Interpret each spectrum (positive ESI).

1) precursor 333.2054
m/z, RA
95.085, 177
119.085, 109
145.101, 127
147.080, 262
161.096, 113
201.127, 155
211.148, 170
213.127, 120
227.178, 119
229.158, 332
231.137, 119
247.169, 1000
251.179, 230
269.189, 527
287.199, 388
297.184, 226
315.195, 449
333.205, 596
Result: Composition C20H29O4+; not identified further. Observed at 587 s.
Peak formulas, by exact mass: m/z 95.085 C7H11+ | m/z 119.085 C9H11+ | m/z 145.101 C11H13+ (C9H16O4 lost) | m/z 147.080 C10H11O+ (C10H18O3 lost) | m/z 161.096 C11H13O+ (C9H16O3 lost) | m/z 201.127 C14H17O+ (C6H12O3 lost) | m/z 211.148 C16H19+ (C4H10O4 lost) | m/z 213.127 C15H17O+ (C5H12O3 lost) | m/z 229.158 C16H21O+ (C4H8O3 lost) | m/z 231.137 C15H19O2+ (C5H10O2 lost) | m/z 247.169 C16H23O2+ (C4H6O2 lost) | m/z 251.179 C19H23+ (CH6O4 lost) | m/z 269.189 C19H25O+ (CH2O2 + H2O lost) | m/z 287.199 C19H27O2+ (CH2O2 lost) | m/z 297.184 C20H25O2+ (2 H2O lost) | m/z 315.195 C20H27O3+ (H2O lost) | m/z 333.205 C20H29O4+ (precursor)

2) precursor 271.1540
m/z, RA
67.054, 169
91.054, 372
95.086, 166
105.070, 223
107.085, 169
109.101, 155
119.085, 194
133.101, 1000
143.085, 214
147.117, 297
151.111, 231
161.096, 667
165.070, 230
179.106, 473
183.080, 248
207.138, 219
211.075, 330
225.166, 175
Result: Composition C14H23O5+; not identified further. Observed at 575 s.
Peak formulas, by exact mass: m/z 67.054 C5H7+ | m/z 91.054 C7H7+ (C7H16O5 lost) | m/z 95.086 C7H11+ (C7H12O5 lost) | m/z 105.070 C8H9+ (C6H14O5 lost) | m/z 107.085 C8H11+ (C6H12O5 lost) | m/z 109.101 C8H13+ (C6H10O5 lost) | m/z 119.085 C9H11+ (C5H12O5 lost) | m/z 133.101 C10H13+ (C4H10O5 lost) | m/z 143.085 C11H11+ (C3H12O5 lost) | m/z 147.117 C11H15+ (C3H8O5 lost) | m/z 151.111 C10H15O+ (C4H8O4 lost) | m/z 161.096 C11H13O+ (C3H10O4 lost) | m/z 179.106 C11H15O2+ (C3H8O3 lost) | m/z 183.080 C13H11O+ (CH12O4 lost) | m/z 207.138 C13H19O2+ (CH2O2 + H2O lost)

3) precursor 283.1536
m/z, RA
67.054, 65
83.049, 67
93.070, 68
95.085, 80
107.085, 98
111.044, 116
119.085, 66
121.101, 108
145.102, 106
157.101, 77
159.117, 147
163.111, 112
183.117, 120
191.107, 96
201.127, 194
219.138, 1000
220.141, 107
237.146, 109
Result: Likely formula C15H22O5 ([M+H]+, ion C15H23O5+). Observed at 584 s.
Peak formulas, by exact mass: m/z 67.054 C5H7+ | m/z 83.049 C5H7O+ | m/z 93.070 C7H9+ (C8H14O5 lost) | m/z 95.085 C7H11+ (C8H12O5 lost) | m/z 107.085 C8H11+ (C7H12O5 lost) | m/z 111.044 C6H7O2+ (C9H16O3 lost) | m/z 119.085 C9H11+ (C6H12O5 lost) | m/z 121.101 C9H13+ (C6H10O5 lost) | m/z 145.102 C11H13+ (C4H10O5 lost) | m/z 157.101 C12H13+ (C3H10O5 lost) | m/z 159.117 C12H15+ (C3H8O5 lost) | m/z 163.111 C11H15O+ (C4H8O4 lost) | m/z 183.117 C14H15+ (CH8O5 lost) | m/z 191.107 C12H15O2+ (C3H8O3 lost) | m/z 201.127 C14H17O+ (CH6O4 lost) | m/z 219.138 C14H19O2+ (CH2O2 + H2O lost)

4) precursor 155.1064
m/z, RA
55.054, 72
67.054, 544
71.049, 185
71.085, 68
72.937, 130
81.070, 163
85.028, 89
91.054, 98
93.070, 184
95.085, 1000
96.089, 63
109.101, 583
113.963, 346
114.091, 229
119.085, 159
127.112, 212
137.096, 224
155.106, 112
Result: Composition C9H15O2+; not identified further. Observed at 587 s.
Candidates, with the chance of each: 5-pentyl-3H-furan-2-one, CCCCCC1=CCC(=O)O1 as [M+H]+: 8% | 4-oxononanoic acid, CCCCCC(=O)CCC(=O)O as [M+H-H2O]+: 6% | none of these: 86%
Peak formulas, by exact mass: m/z 55.054 C4H7+ (C5H8O2 lost) | m/z 67.054 C5H7+ (C4H8O2 lost) | m/z 71.049 C4H7O+ (C5H8O lost) | m/z 71.085 C5H11+ (C4H4O2 lost) | m/z 81.070 C6H9+ (C3H6O2 lost) | m/z 85.028 C4H5O2+ (C5H10 lost) | m/z 91.054 C7H7+ (C2H8O2 lost) | m/z 93.070 C7H9+ (C2H6O2 lost) | m/z 95.085 C7H11+ (C2H4O2 lost) | m/z 109.101 C8H13+ (CH2O2 lost) | m/z 119.085 C9H11+ (2 H2O lost) | m/z 127.112 C8H15O+ (CO lost) | m/z 137.096 C9H13O+ (H2O lost) | m/z 155.106 C9H15O2+ (precursor)

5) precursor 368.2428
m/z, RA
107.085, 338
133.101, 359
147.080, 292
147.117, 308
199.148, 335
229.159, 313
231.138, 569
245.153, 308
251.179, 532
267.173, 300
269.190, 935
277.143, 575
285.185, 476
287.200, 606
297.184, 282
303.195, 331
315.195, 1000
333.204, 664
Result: Likely formula C20H30O5 ([M+NH4]+, ion C20H34NO5+). Observed at 581 s.
Peak formulas, by exact mass: m/z 107.085 C8H11+ | m/z 133.101 C10H13+ | m/z 147.080 C10H11O+ | m/z 147.117 C11H15+ | m/z 199.148 C15H19+ (C5H15NO5 lost) | m/z 251.179 C19H23+ (CH11NO5 lost) | m/z 267.173 C19H23O+ (CH11NO4 lost) | m/z 269.190 C19H25O+ (CH9NO4 lost) | m/z 285.185 C19H25O2+ (CH9NO3 lost) | m/z 287.200 C19H27O2+ (CH7NO3 lost) | m/z 297.184 C20H25O2+ (H9NO3 lost) | m/z 303.195 C19H27O3+ (CH7NO2 lost) | m/z 315.195 C20H27O3+ (2 H2O + NH3 lost) | m/z 333.204 C20H29O4+ (H2O + NH3 lost)

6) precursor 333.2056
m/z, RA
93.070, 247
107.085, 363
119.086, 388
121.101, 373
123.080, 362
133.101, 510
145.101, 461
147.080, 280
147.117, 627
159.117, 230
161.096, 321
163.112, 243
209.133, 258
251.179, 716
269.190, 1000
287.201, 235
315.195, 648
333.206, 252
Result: Composition C20H29O4+; not identified further. Observed at 577 s.
Peak formulas, by exact mass: m/z 93.070 C7H9+ | m/z 107.085 C8H11+ | m/z 119.086 C9H11+ | m/z 121.101 C9H13+ | m/z 123.080 C8H11O+ | m/z 133.101 C10H13+ | m/z 145.101 C11H13+ (C9H16O4 lost) | m/z 147.080 C10H11O+ (C10H18O3 lost) | m/z 147.117 C11H15+ (C9H14O4 lost) | m/z 159.117 C12H15+ (C8H14O4 lost) | m/z 161.096 C11H13O+ (C9H16O3 lost) | m/z 163.112 C11H15O+ (C9H14O3 lost) | m/z 251.179 C19H23+ (CH6O4 lost) | m/z 269.190 C19H25O+ (CH2O2 + H2O lost) | m/z 287.201 C19H27O2+ (CH2O2 lost) | m/z 315.195 C20H27O3+ (H2O lost) | m/z 333.206 C20H29O4+ (precursor)

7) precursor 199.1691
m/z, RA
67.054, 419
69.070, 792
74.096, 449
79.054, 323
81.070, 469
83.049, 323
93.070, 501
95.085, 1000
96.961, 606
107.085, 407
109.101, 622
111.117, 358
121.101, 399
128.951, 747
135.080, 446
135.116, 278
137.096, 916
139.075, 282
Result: Likely formula C12H22O2 ([M+H]+, ion C12H23O2+). Observed at 574 s.
Candidates for C12H22O2 [M+H]+, with the chance of each: Allyl nonanoate, C=CCOC(=O)CCCCCCCC: 12% | 2-Octenyl butyrate, CCCCCC=CCOC(=O)CCC: 3% | 5-Dodecanolide, CCCCCCCC1CCCC(=O)O1: 3% | none of these: 82%
Peak formulas, by exact mass: m/z 67.054 C5H7+ (C7H16O2 lost) | m/z 69.070 C5H9+ (C7H14O2 lost) | m/z 79.054 C6H7+ (C6H16O2 lost) | m/z 81.070 C6H9+ (C6H14O2 lost) | m/z 83.049 C5H7O+ (C7H16O lost) | m/z 93.070 C7H9+ (C5H14O2 lost) | m/z 95.085 C7H11+ (C5H12O2 lost) | m/z 107.085 C8H11+ (C4H12O2 lost) | m/z 109.101 C8H13+ (C4H10O2 lost) | m/z 111.117 C8H15+ (C4H8O2 lost) | m/z 121.101 C9H13+ (C3H10O2 lost) | m/z 135.116 C10H15+ (C2H8O2 lost) | m/z 137.096 C9H13O+ (C3H10O lost)

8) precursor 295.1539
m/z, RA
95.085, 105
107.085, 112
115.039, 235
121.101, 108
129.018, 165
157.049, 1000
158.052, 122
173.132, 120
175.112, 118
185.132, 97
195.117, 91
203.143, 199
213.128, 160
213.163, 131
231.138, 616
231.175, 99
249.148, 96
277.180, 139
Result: Likely formula C16H22O5 ([M+H]+, ion C16H23O5+). Observed at 580 s.
Peak formulas, by exact mass: m/z 95.085 C7H11+ | m/z 107.085 C8H11+ (C8H12O5 lost) | m/z 115.039 C5H7O3+ (C11H16O2 lost) | m/z 121.101 C9H13+ (C7H10O5 lost) | m/z 129.018 C5H5O4+ (C11H18O lost) | m/z 157.049 C7H9O4+ (C9H14O lost) | m/z 173.132 C13H17+ (C3H6O5 lost) | m/z 175.112 C12H15O+ (C4H8O4 lost) | m/z 185.132 C14H17+ (C2H6O5 lost) | m/z 195.117 C15H15+ (CH8O5 lost) | m/z 203.143 C14H19O+ (C2H4O4 lost) | m/z 213.128 C15H17O+ (CH6O4 lost) | m/z 231.138 C15H19O2+ (CH2O2 + H2O lost) | m/z 249.148 C15H21O3+ (CH2O2 lost)

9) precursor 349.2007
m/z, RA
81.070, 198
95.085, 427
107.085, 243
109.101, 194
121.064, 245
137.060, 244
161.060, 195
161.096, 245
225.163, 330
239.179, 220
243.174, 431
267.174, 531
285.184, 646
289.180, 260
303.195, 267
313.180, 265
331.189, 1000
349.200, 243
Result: Composition C20H29O5+; not identified further. Observed at 577 s.
Peak formulas, by exact mass: m/z 81.070 C6H9+ | m/z 95.085 C7H11+ | m/z 107.085 C8H11+ | m/z 109.101 C8H13+ | m/z 121.064 C8H9O+ | m/z 137.060 C8H9O2+ | m/z 161.060 C10H9O2+ (C10H20O3 lost) | m/z 161.096 C11H13O+ (C9H16O4 lost) | m/z 225.163 C17H21+ (C3H8O5 lost) | m/z 239.179 C18H23+ (C2H6O5 lost) | m/z 243.174 C17H23O+ (C3H6O4 lost) | m/z 267.174 C19H23O+ (CH6O4 lost) | m/z 285.184 C19H25O2+ (CH2O2 + H2O lost) | m/z 289.180 C18H25O3+ (C2H4O2 lost) | m/z 303.195 C19H27O3+ (CH2O2 lost) | m/z 313.180 C20H25O3+ (2 H2O lost) | m/z 331.189 C20H27O4+ (H2O lost) | m/z 349.200 C20H29O5+ (precursor)

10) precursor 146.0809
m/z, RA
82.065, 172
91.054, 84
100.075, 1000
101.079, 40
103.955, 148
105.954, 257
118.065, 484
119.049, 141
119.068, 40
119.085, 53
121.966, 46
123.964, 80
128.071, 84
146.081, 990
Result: Likely formula C6H11NO3 ([M+H]+, ion C6H12NO3+). Class: Carboxylic acids and derivatives. Observed at 570 s.
Candidates for C6H11NO3 [M+H]+, with the chance of each: CN1CC(O)CC1C(=O)O: 5% | O=C(O)C1CCC(O)CN1: 5% | O=C(O)C1CC(O)CCN1: 3% | none of these: 87%
Peak formulas, by exact mass: m/z 82.065 C5H8N+ (CH2O2 + H2O lost) | m/z 100.075 C5H10NO+ (CH2O2 lost) | m/z 128.071 C6H10NO2+ (H2O lost) | m/z 146.081 C6H12NO3+ (precursor)

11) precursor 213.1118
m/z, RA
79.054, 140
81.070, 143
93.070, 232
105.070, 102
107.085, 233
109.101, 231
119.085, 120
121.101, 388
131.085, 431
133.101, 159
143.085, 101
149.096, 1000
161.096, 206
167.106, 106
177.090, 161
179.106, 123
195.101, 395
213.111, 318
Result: Composition C11H17O4+; not identified further. Observed at 576 s.
Peak formulas, by exact mass: m/z 79.054 C6H7+ (C5H10O4 lost) | m/z 81.070 C6H9+ (C5H8O4 lost) | m/z 93.070 C7H9+ (C4H8O4 lost) | m/z 105.070 C8H9+ (C3H8O4 lost) | m/z 107.085 C8H11+ (C3H6O4 lost) | m/z 109.101 C8H13+ (C3H4O4 lost) | m/z 119.085 C9H11+ (C2H6O4 lost) | m/z 121.101 C9H13+ (C2H4O4 lost) | m/z 131.085 C10H11+ (CH6O4 lost) | m/z 133.101 C10H13+ (CH4O4 lost) | m/z 149.096 C10H13O+ (CH2O2 + H2O lost) | m/z 167.106 C10H15O2+ (CH2O2 lost) | m/z 177.090 C11H13O2+ (2 H2O lost) | m/z 195.101 C11H15O3+ (H2O lost) | m/z 213.111 C11H17O4+ (precursor)

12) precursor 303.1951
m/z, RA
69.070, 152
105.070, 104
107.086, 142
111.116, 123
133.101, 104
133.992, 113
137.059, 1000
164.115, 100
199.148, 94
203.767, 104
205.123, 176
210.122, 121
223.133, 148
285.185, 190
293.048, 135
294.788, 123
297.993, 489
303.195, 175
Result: Composition C19H27O3+; not identified further. Observed at 574 s.
Candidates for C19H26O3 [M+H]+, with the chance of each: CC12C=C(O)C(=O)C=C1CCC1C2CCC2(C)C(O)CCC12: 15% | CC12CC(=O)C(=O)C=C1CCC1C2CCC2(C)C(O)CCC12: 5% | COc1cc(O)cc2c1C1CCC3(C)CC(O)CC3C1CC2: 5% | none of these: 75%
Peak formulas, by exact mass: m/z 69.070 C5H9+ | m/z 105.070 C8H9+ (C11H18O3 lost) | m/z 107.086 C8H11+ (C11H16O3 lost) | m/z 111.116 C8H15+ (C11H12O3 lost) | m/z 133.101 C10H13+ (C9H14O3 lost) | m/z 137.059 C8H9O2+ (C11H18O lost) | m/z 199.148 C15H19+ (C4H8O3 lost) | m/z 205.123 C13H17O2+ (C6H10O lost) | m/z 223.133 C13H19O3+ (C6H8 lost) | m/z 285.185 C19H25O2+ (H2O lost) | m/z 303.195 C19H27O3+ (precursor)

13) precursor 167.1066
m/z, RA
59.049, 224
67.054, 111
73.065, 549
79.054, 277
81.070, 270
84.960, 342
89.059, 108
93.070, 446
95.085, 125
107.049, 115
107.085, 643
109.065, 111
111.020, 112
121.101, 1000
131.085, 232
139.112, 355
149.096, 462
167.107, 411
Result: Composition C10H15O2+; not identified further. Observed at 583 s.
Peak formulas, by exact mass: m/z 59.049 C3H7O+ (C7H8O lost) | m/z 67.054 C5H7+ (C5H8O2 lost) | m/z 73.065 C4H9O+ (C6H6O lost) | m/z 79.054 C6H7+ (C4H8O2 lost) | m/z 81.070 C6H9+ (C4H6O2 lost) | m/z 93.070 C7H9+ (C3H6O2 lost) | m/z 95.085 C7H11+ (C3H4O2 lost) | m/z 107.049 C7H7O+ (C3H8O lost) | m/z 107.085 C8H11+ (C2H4O2 lost) | m/z 109.065 C7H9O+ (C3H6O lost) | m/z 121.101 C9H13+ (CH2O2 lost) | m/z 131.085 C10H11+ (2 H2O lost) | m/z 139.112 C9H15O+ (CO lost) | m/z 149.096 C10H13O+ (H2O lost) | m/z 167.107 C10H15O2+ (precursor)

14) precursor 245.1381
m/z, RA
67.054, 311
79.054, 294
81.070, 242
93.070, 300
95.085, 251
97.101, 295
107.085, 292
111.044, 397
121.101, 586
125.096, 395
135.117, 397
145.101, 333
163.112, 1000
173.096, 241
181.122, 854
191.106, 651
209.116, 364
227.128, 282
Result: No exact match. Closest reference: Dodecanedioic acid, O=C(O)CCCCCCCCCCC(=O)O ([M+H]+ 231.1591), shifted by +13.9793 (+O -H2). Ion C12H21O5+, neutral C12H20O5. The scaffold is a hypothesis. Observed at 576 s.
Peak formulas, by exact mass: m/z 67.054 C5H7+ (C7H14O5 lost) | m/z 79.054 C6H7+ (C6H14O5 lost) | m/z 81.070 C6H9+ (C6H12O5 lost) | m/z 93.070 C7H9+ (C5H12O5 lost) | m/z 95.085 C7H11+ (C5H10O5 lost) | m/z 97.101 C7H13+ (C5H8O5 lost) | m/z 107.085 C8H11+ (C4H10O5 lost) | m/z 111.044 C6H7O2+ (C6H14O3 lost) | m/z 121.101 C9H13+ (C3H8O5 lost) | m/z 125.096 C8H13O+ (C4H8O4 lost) | m/z 135.117 C10H15+ (C2H6O5 lost) | m/z 163.112 C11H15O+ (CH6O4 lost) | m/z 173.096 C12H13O+ (H8O4 lost) | m/z 181.122 C11H17O2+ (CH2O2 + H2O lost) | m/z 191.106 C12H15O2+ (3 H2O lost) | m/z 209.116 C12H17O3+ (2 H2O lost) | m/z 227.128 C12H19O4+ (H2O lost)

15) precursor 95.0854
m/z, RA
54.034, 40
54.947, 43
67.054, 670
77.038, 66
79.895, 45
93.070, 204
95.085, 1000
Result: Composition C7H11+; not identified further. Observed at 581 s.
Peak formulas, by exact mass: m/z 67.054 C5H7+ (C2H4 lost) | m/z 95.085 C7H11+ (precursor)

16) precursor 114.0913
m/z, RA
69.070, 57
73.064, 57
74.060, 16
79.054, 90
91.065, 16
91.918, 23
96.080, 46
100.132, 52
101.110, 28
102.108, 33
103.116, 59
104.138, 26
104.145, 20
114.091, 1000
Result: Composition C6H12NO+; not identified further. Observed at 582 s.
Peak formulas, by exact mass: m/z 69.070 C5H9+ (CH3NO lost) | m/z 73.064 C4H9O+ (C2H3N lost) | m/z 74.060 C3H8NO+ (C3H4 lost) | m/z 79.054 C6H7+ (H2O + NH3 lost) | m/z 96.080 C6H10N+ (H2O lost) | m/z 114.091 C6H12NO+ (precursor)

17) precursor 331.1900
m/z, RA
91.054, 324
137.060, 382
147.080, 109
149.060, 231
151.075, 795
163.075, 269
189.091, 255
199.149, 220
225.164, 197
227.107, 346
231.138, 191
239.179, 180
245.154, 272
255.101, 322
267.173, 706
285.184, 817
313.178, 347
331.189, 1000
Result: Composition C20H27O4+; not identified further. Observed at 579 s.
Peak formulas, by exact mass: m/z 91.054 C7H7+ | m/z 137.060 C8H9O2+ (C12H18O2 lost) | m/z 147.080 C10H11O+ (C10H16O3 lost) | m/z 149.060 C9H9O2+ (C11H18O2 lost) | m/z 151.075 C9H11O2+ (C11H16O2 lost) | m/z 163.075 C10H11O2+ (C10H16O2 lost) | m/z 189.091 C12H13O2+ (C8H14O2 lost) | m/z 199.149 C15H19+ (C5H8O4 lost) | m/z 225.164 C17H21+ (C3H6O4 lost) | m/z 227.107 C15H15O2+ (C5H12O2 lost) | m/z 231.138 C15H19O2+ (C5H8O2 lost) | m/z 239.179 C18H23+ (C2H4O4 lost) | m/z 245.154 C16H21O2+ (C4H6O2 lost) | m/z 267.173 C19H23O+ (CH2O2 + H2O lost) | m/z 285.184 C19H25O2+ (CH2O2 lost) | m/z 331.189 C20H27O4+ (precursor)

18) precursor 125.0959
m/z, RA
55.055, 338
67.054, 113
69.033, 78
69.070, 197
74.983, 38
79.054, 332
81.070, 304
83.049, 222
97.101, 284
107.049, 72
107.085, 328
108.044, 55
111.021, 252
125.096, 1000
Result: Composition C8H13O+; not identified further. Observed at 577 s.
Peak formulas, by exact mass: m/z 55.055 C4H7+ (C4H6O lost) | m/z 67.054 C5H7+ (C3H6O lost) | m/z 69.033 C4H5O+ (C4H8 lost) | m/z 69.070 C5H9+ (C3H4O lost) | m/z 79.054 C6H7+ (C2H6O lost) | m/z 81.070 C6H9+ (C2H4O lost) | m/z 83.049 C5H7O+ (C3H6 lost) | m/z 97.101 C7H13+ (CO lost) | m/z 107.085 C8H11+ (H2O lost) | m/z 125.096 C8H13O+ (precursor)

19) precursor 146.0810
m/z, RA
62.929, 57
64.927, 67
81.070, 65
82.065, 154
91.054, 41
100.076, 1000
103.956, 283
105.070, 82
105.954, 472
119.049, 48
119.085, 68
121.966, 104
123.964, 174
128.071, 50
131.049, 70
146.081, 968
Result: Likely formula C6H11NO3 ([M+H]+, ion C6H12NO3+). Class: Carboxylic acids and derivatives. Observed at 583 s.
Candidates for C6H11NO3 [M+H]+, with the chance of each: CN1CC(O)CC1C(=O)O: 5% | O=C(O)C1CCC(O)CN1: 5% | O=C(O)C1CC(O)CCN1: 3% | none of these: 87%
Peak formulas, by exact mass: m/z 82.065 C5H8N+ (CH2O2 + H2O lost) | m/z 100.076 C5H10NO+ (CH2O2 lost) | m/z 128.071 C6H10NO2+ (H2O lost) | m/z 146.081 C6H12NO3+ (precursor)

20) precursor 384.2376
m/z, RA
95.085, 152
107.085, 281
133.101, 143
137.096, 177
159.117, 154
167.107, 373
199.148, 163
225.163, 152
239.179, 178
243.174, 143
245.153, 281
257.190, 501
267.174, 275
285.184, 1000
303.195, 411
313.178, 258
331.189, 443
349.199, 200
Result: Likely formula C20H30O6 ([M+NH4]+, ion C20H34NO6+). Observed at 584 s.
Peak formulas, by exact mass: m/z 95.085 C7H11+ | m/z 107.085 C8H11+ | m/z 133.101 C10H13+ | m/z 137.096 C9H13O+ | m/z 159.117 C12H15+ | m/z 167.107 C10H15O2+ | m/z 199.148 C15H19+ (C5H15NO6 lost) | m/z 225.163 C17H21+ (C3H13NO6 lost) | m/z 239.179 C18H23+ (C2H11NO6 lost) | m/z 243.174 C17H23O+ (C3H11NO5 lost) | m/z 257.190 C18H25O+ (C2H9NO5 lost) | m/z 267.174 C19H23O+ (CH11NO5 lost) | m/z 285.184 C19H25O2+ (CH9NO4 lost) | m/z 303.195 C19H27O3+ (CH7NO3 lost) | m/z 313.178 C20H25O3+ (H9NO3 lost) | m/z 331.189 C20H27O4+ (2 H2O + NH3 lost)

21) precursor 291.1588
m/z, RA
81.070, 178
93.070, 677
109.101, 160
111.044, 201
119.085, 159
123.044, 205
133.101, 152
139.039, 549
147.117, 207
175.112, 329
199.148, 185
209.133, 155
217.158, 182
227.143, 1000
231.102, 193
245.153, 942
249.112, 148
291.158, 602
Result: Likely formula C17H22O4 ([M+H]+, ion C17H23O4+). Observed at 579 s.
Peak formulas, by exact mass: m/z 81.070 C6H9+ | m/z 93.070 C7H9+ (C10H14O4 lost) | m/z 109.101 C8H13+ (C9H10O4 lost) | m/z 111.044 C6H7O2+ (C11H16O2 lost) | m/z 119.085 C9H11+ (C8H12O4 lost) | m/z 123.044 C7H7O2+ (C10H16O2 lost) | m/z 133.101 C10H13+ (C7H10O4 lost) | m/z 139.039 C7H7O3+ (C10H16O lost) | m/z 147.117 C11H15+ (C6H8O4 lost) | m/z 175.112 C12H15O+ (C5H8O3 lost) | m/z 199.148 C15H19+ (C2H4O4 lost) | m/z 209.133 C16H17+ (CH6O4 lost) | m/z 217.158 C15H21O+ (C2H2O3 lost) | m/z 227.143 C16H19O+ (CH2O2 + H2O lost) | m/z 231.102 C14H15O3+ (C3H8O lost) | m/z 245.153 C16H21O2+ (CH2O2 lost) | m/z 249.112 C14H17O4+ (C3H6 lost) | m/z 291.158 C17H23O4+ (precursor)

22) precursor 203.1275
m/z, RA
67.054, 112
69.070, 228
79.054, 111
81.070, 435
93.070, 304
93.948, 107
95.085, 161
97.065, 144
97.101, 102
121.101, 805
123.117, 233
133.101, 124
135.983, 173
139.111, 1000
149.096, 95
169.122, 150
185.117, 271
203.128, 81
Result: Likely formula C10H18O4 ([M+H]+, ion C10H19O4+). Class: Fatty Acyls. Observed at 587 s.
Candidates for C10H18O4 [M+H]+, with the chance of each: Sebacic acid, O=C(O)CCCCCCCCC(=O)O: 50% | none of these: 50%
Peak formulas, by exact mass: m/z 67.054 C5H7+ (C5H12O4 lost) | m/z 69.070 C5H9+ (C5H10O4 lost) | m/z 79.054 C6H7+ (C4H12O4 lost) | m/z 81.070 C6H9+ (C4H10O4 lost) | m/z 93.070 C7H9+ (C3H10O4 lost) | m/z 95.085 C7H11+ (C3H8O4 lost) | m/z 97.065 C6H9O+ (C4H10O3 lost) | m/z 97.101 C7H13+ (C3H6O4 lost) | m/z 121.101 C9H13+ (CH6O4 lost) | m/z 123.117 C9H15+ (CH4O4 lost) | m/z 139.111 C9H15O+ (CH2O2 + H2O lost) | m/z 149.096 C10H13O+ (3 H2O lost) | m/z 185.117 C10H17O3+ (H2O lost) | m/z 203.128 C10H19O4+ (precursor)

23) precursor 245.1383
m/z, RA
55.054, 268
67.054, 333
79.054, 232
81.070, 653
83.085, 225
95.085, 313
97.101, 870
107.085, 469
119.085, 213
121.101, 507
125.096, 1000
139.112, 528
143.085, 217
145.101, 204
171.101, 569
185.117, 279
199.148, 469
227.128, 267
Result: Best ion formula, uncertain: C12H21O5+. Observed at 587 s.
Peak formulas, by exact mass: m/z 55.054 C4H7+ (C8H14O5 lost) | m/z 67.054 C5H7+ (C7H14O5 lost) | m/z 79.054 C6H7+ (C6H14O5 lost) | m/z 81.070 C6H9+ (C6H12O5 lost) | m/z 83.085 C6H11+ (C6H10O5 lost) | m/z 95.085 C7H11+ (C5H10O5 lost) | m/z 97.101 C7H13+ (C5H8O5 lost) | m/z 107.085 C8H11+ (C4H10O5 lost) | m/z 119.085 C9H11+ (C3H10O5 lost) | m/z 121.101 C9H13+ (C3H8O5 lost) | m/z 125.096 C8H13O+ (C4H8O4 lost) | m/z 139.112 C9H15O+ (C3H6O4 lost) | m/z 143.085 C11H11+ (CH10O5 lost) | m/z 145.101 C11H13+ (CH8O5 lost) | m/z 171.101 C9H15O3+ (C3H6O2 lost) | m/z 185.117 C10H17O3+ (C2H4O2 lost) | m/z 227.128 C12H19O4+ (H2O lost)

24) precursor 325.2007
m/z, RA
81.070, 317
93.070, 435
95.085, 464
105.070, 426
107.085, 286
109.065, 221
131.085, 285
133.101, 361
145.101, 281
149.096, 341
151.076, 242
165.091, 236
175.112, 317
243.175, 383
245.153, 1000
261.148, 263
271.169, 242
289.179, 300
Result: Best ion formula, uncertain: C18H29O5+. Observed at 579 s.
Peak formulas, by exact mass: m/z 81.070 C6H9+ | m/z 93.070 C7H9+ | m/z 95.085 C7H11+ | m/z 105.070 C8H9+ | m/z 107.085 C8H11+ | m/z 109.065 C7H9O+ | m/z 131.085 C10H11+ (C8H18O5 lost) | m/z 133.101 C10H13+ (C8H16O5 lost) | m/z 145.101 C11H13+ (C7H16O5 lost) | m/z 149.096 C10H13O+ (C8H16O4 lost) | m/z 151.076 C9H11O2+ (C9H18O3 lost) | m/z 165.091 C10H13O2+ (C8H16O3 lost) | m/z 175.112 C12H15O+ (C6H14O4 lost) | m/z 243.175 C17H23O+ (CH6O4 lost) | m/z 245.153 C16H21O2+ (C2H8O3 lost) | m/z 261.148 C16H21O3+ (C2H8O2 lost) | m/z 271.169 C18H23O2+ (3 H2O lost) | m/z 289.179 C18H25O3+ (2 H2O lost)

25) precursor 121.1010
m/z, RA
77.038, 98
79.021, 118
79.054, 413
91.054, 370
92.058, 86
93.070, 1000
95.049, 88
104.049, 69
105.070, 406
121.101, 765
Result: Composition C9H13+; not identified further. Observed at 580 s.
Peak formulas, by exact mass: m/z 77.038 C6H5+ (C3H8 lost) | m/z 79.054 C6H7+ (C3H6 lost) | m/z 91.054 C7H7+ (C2H6 lost) | m/z 93.070 C7H9+ (C2H4 lost) | m/z 105.070 C8H9+ (CH4 lost) | m/z 121.101 C9H13+ (precursor)

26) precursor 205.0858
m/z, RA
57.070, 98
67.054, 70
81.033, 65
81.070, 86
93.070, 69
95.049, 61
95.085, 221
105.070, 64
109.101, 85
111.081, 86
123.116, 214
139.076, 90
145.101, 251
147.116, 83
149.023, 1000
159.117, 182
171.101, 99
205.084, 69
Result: Composition C12H13O3+; not identified further. Observed at 581 s.
Candidates for C12H14O4 [M+H-H2O]+, with the chance of each: Monobutyl phthalate, CCCCOC(=O)c1ccccc1C(=O)O: 44% | Diethyl phthalate, CCOC(=O)c1ccccc1C(=O)OCC: 4% | none of these: 52%
Peak formulas, by exact mass: m/z 57.070 C4H9+ (C8H4O3 lost) | m/z 67.054 C5H7+ (C7H6O3 lost) | m/z 81.033 C5H5O+ (C7H8O2 lost) | m/z 81.070 C6H9+ (C6H4O3 lost) | m/z 93.070 C7H9+ (C5H4O3 lost) | m/z 95.049 C6H7O+ (C6H6O2 lost) | m/z 105.070 C8H9+ (C4H4O3 lost) | m/z 139.076 C8H11O2+ (C4H2O lost) | m/z 149.023 C8H5O3+ (C4H8 lost) | m/z 205.084 C12H13O3+ (precursor)

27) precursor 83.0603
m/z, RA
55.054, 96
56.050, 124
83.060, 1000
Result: Likely formula C4H6N2 ([M+H]+, ion C4H7N2+). Observed at 577 s.
Candidates for C4H6N2 [M+H]+, with the chance of each: Fomepizole, Cc1cn[nH]c1: 19% | 4-methylimidazole, Cc1cnc[nH]1: 5% | N-methylpyrazole, Cn1cccn1: 4% | 5-methyl-1H-pyrazole, Cc1ccn[nH]1: 3% | 1-Methylimidazole, Cn1ccnc1: 3% | none of these: 66%
Peak formulas, by exact mass: m/z 56.050 C3H6N+ (HCN lost) | m/z 83.060 C4H7N2+ (precursor)

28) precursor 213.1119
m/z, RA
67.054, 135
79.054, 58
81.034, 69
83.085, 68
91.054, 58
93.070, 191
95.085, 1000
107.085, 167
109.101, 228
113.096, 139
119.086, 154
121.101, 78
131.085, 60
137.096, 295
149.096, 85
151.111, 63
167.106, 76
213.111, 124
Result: Composition C11H17O4+; not identified further. Observed at 589 s.
Peak formulas, by exact mass: m/z 67.054 C5H7+ (C6H10O4 lost) | m/z 79.054 C6H7+ (C5H10O4 lost) | m/z 81.034 C5H5O+ (C6H12O3 lost) | m/z 83.085 C6H11+ (C5H6O4 lost) | m/z 91.054 C7H7+ (C4H10O4 lost) | m/z 93.070 C7H9+ (C4H8O4 lost) | m/z 95.085 C7H11+ (C4H6O4 lost) | m/z 107.085 C8H11+ (C3H6O4 lost) | m/z 109.101 C8H13+ (C3H4O4 lost) | m/z 113.096 C7H13O+ (C4H4O3 lost) | m/z 119.086 C9H11+ (C2H6O4 lost) | m/z 121.101 C9H13+ (C2H4O4 lost) | m/z 131.085 C10H11+ (CH6O4 lost) | m/z 137.096 C9H13O+ (C2H4O3 lost) | m/z 149.096 C10H13O+ (CH2O2 + H2O lost) | m/z 151.111 C10H15O+ (CH2O3 lost) | m/z 167.106 C10H15O2+ (CH2O2 lost) | m/z 213.111 C11H17O4+ (precursor)

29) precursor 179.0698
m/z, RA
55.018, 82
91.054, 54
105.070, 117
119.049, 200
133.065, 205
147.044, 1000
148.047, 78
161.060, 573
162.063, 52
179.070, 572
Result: C10H10O3, seen as [M+H]+. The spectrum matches Coniferyl aldehyde, COc1cc(C=CC=O)ccc1O (MSI level 2). Observed at 570 s.
Peak formulas, by exact mass: m/z 55.018 C3H3O+ (C7H8O2 lost) | m/z 91.054 C7H7+ benzyl/tropylium | m/z 105.070 C8H9+ (C2H2O3 lost) | m/z 119.049 C8H7O+ (C2H4O2 lost) | m/z 133.065 C9H9O+ (CH2O2 lost) | m/z 147.044 C9H7O2+ coumaroyl acylium | m/z 161.060 C10H9O2+ (H2O lost) | m/z 179.070 C10H11O3+ (precursor)

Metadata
Listed for the study as a whole: Bacteria, Fungi
Acquired on: Q Exactive Plus
Sample metadata: extract: 50% methanol soak; material: wood shavings extract; method: reverse phase LC-MS/MS, Q Exactive Plus
Project: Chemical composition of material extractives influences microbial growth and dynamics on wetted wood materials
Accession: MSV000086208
